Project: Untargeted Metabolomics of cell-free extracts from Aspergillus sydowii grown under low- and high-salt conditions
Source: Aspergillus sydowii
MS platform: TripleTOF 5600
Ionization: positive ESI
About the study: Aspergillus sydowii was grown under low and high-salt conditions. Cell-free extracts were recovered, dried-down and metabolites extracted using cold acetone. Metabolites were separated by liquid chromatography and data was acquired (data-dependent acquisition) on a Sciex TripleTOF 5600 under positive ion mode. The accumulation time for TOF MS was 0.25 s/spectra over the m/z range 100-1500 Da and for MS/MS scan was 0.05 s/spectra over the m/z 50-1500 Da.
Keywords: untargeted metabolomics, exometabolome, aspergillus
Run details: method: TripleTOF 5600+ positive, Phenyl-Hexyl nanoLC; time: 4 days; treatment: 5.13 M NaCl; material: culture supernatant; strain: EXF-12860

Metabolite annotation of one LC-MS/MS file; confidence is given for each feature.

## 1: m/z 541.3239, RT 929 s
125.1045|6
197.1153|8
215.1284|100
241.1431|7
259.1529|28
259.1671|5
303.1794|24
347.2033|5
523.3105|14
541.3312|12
C25H49O12+; most likely C25H48O12 as [M+H]+. No structure assigned.
Chance of each structure for C25H48O12 [M+H]+: O=C(O)CCCCCCCC(=O)OCCOCCOCCOCCOCCOCCOCCOCCO (in silico) (0.19) | something else (0.81)
Peak formulas, by exact mass: 523.3105: C25H47O11+ loss of H2O | 347.2033: C17H31O7+ | 303.1794: C15H27O6+ | 259.1671: C17H23O2+ | 259.1529: C13H23O5+ | 241.1431: C13H21O4+ | 215.1284: C11H19O4+ | 197.1153: C11H17O3+

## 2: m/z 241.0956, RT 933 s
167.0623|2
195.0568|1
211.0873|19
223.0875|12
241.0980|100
C14H13N2O2+; most likely C14H12N2O2 as [M+H]+. No structure assigned.
Chance of each structure for C14H12N2O2 [M+H]+: 3-hydroxy-1-(9H-pyrido[3,4-b]indol-1-yl)propan-1-one, O=C(CCO)c1nccc2c1[nH]c1ccccc12 (in silico) (0.14) | something else (0.86)
Peak formulas, by exact mass: 241.0980: C14H13N2O2+ precursor | 223.0875: C14H11N2O+ loss of H2O | 211.0873: C13H11N2O+ loss of CH2O | 167.0623: C11H7N2+ loss of C3H6O2

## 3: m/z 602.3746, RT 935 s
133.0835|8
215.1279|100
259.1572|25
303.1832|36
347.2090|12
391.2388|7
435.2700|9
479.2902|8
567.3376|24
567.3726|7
Ion formula C27H56NO13+; adduct and structure open.
Peak formulas, by exact mass: 567.3376: C27H51O12+ loss of H2O + NH3 | 215.1279: C11H19O4+

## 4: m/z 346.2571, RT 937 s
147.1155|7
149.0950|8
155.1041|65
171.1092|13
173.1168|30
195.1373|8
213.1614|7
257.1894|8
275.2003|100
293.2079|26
Ion formula C18H36NO5+; adduct and structure open.
Peak formulas, by exact mass: 275.2003: C18H27O2+ loss of H9NO3 | 257.1894: C18H25O+ loss of H11NO4 | 173.1168: C9H17O3+ | 149.0950: C10H13O+ | 147.1155: C11H15+

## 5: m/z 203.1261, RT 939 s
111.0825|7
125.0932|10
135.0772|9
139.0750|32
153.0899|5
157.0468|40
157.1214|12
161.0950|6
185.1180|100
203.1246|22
C10H19O4+; most likely C10H18O4 as [M+H]+. No structure assigned.
Chance of each structure for C10H18O4 [M+H]+: COC(=O)CCCCCCCC(=O)O (0.34) | Sebacic acid, O=C(O)CCCCCCCCC(=O)O (0.06) | something else (0.60)
Peak formulas, by exact mass: 185.1180: C10H17O3+ loss of H2O | 157.1214: C9H17O2+ loss of CH2O2 | 153.0899: C9H13O2+ loss of CH6O2 | 139.0750: C8H11O2+ loss of C2H8O2 | 111.0825: C7H11O+ loss of C3H8O3

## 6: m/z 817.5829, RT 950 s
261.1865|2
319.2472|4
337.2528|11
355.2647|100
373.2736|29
Ion formula C48H81O10+; adduct and structure open. Likely class: Steroids and steroid derivatives.
Chance of each structure for C24H40O5 [2M+H]+: cholic acid, CC(CCC(=O)O)C1CCC2C3C(O)CC4CC(O)CCC4(C)C3CC(O)C12C (0.30) | something else (0.70)
Peak formulas, by exact mass: 373.2736: C24H37O3+ | 355.2647: C24H35O2+ | 337.2528: C24H33O+

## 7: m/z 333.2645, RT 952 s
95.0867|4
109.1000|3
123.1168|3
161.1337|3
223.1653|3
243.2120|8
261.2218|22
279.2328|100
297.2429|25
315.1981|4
C18H37O5+; most likely C18H36O5 as [M+H]+. No structure assigned. Likely class: Fatty Acyls.
Peak formulas, by exact mass: 297.2429: C18H33O3+ loss of 2 H2O | 279.2328: C18H31O2+ loss of 3 H2O | 261.2218: C18H29O+ loss of H8O4 | 243.2120: C18H27+ loss of H10O5

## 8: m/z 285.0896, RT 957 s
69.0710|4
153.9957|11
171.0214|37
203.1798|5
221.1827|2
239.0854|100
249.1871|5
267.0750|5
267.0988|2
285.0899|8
C12H17N2O4S+; most likely C12H16N2O4S as [M+H]+. No structure assigned. Likely class: Carboxylic acids and derivatives.
Chance of each structure for C12H16N2O4S [M+H]+: CCC(C)C(NC(=O)c1cc(C(N)=O)cs1)C(=O)O (0.19) | 3-methyl-2-[(2-nitrophenyl)sulfanylamino]pentanoic acid, CCC(C)C(NSc1ccccc1[N+](=O)[O-])C(=O)O (0.12) | something else (0.69)
Peak formulas, by exact mass: 285.0899: C12H17N2O4S+ precursor | 239.0854: C11H15N2O2S+ loss of CH2O2 | 171.0214: C6H7N2O2S+ | 153.9957: C6H4NO2S+

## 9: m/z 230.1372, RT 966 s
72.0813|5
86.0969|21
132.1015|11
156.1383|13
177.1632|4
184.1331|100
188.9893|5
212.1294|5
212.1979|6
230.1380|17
C11H20NO4+; most likely C11H19NO4 as [M+H]+. No structure assigned. Likely class: Carboxylic acids and derivatives.
Peak formulas, by exact mass: 230.1380: C11H20NO4+ precursor | 212.1294: C11H18NO3+ loss of H2O | 184.1331: C10H18NO2+ loss of CH2O2 | 156.1383: C9H18NO+ loss of C2H2O3 | 132.1015: C6H14NO2+ loss of C5H6O2 | 86.0969: C5H12N+ | 72.0813: C4H10N+

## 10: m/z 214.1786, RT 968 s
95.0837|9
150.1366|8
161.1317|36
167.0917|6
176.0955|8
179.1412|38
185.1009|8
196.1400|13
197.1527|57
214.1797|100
Ion formula C12H24NO2+; adduct and structure open.
Peak formulas, by exact mass: 214.1797: C12H24NO2+ precursor | 197.1527: C12H21O2+ loss of NH3 | 179.1412: C12H19O+ loss of H2O + NH3 | 161.1317: C12H17+ loss of 2 H2O + NH3

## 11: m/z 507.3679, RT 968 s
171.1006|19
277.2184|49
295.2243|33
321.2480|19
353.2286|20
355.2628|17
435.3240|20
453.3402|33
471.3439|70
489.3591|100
Ion formula C30H51O6+; adduct and structure open.
Peak formulas, by exact mass: 489.3591: C30H49O5+ loss of H2O | 471.3439: C30H47O4+ loss of 2 H2O | 453.3402: C30H45O3+ loss of 3 H2O | 435.3240: C30H43O2+ loss of H8O4 | 353.2286: C20H33O5+ | 295.2243: C18H31O3+ | 277.2184: C18H29O2+ | 171.1006: C9H15O3+

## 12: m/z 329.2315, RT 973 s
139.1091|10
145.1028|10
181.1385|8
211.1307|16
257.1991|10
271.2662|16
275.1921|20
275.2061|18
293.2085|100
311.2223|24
Ion formula C18H33O5+; adduct and structure open.
Chance of each structure: Phloionic acid, O=C(O)CCCCCCCC(O)C(O)CCCCCCCC(=O)O as [M+H-H2O]+ (0.08) | O=C(O)CCCCCCCC1OC1CCCCCCCC(=O)O as [M+H]+ (0.05) | something else (0.87)
Peak formulas, by exact mass: 311.2223: C18H31O4+ loss of H2O | 293.2085: C18H29O3+ loss of 2 H2O | 211.1307: C12H19O3+ | 145.1028: C11H13+
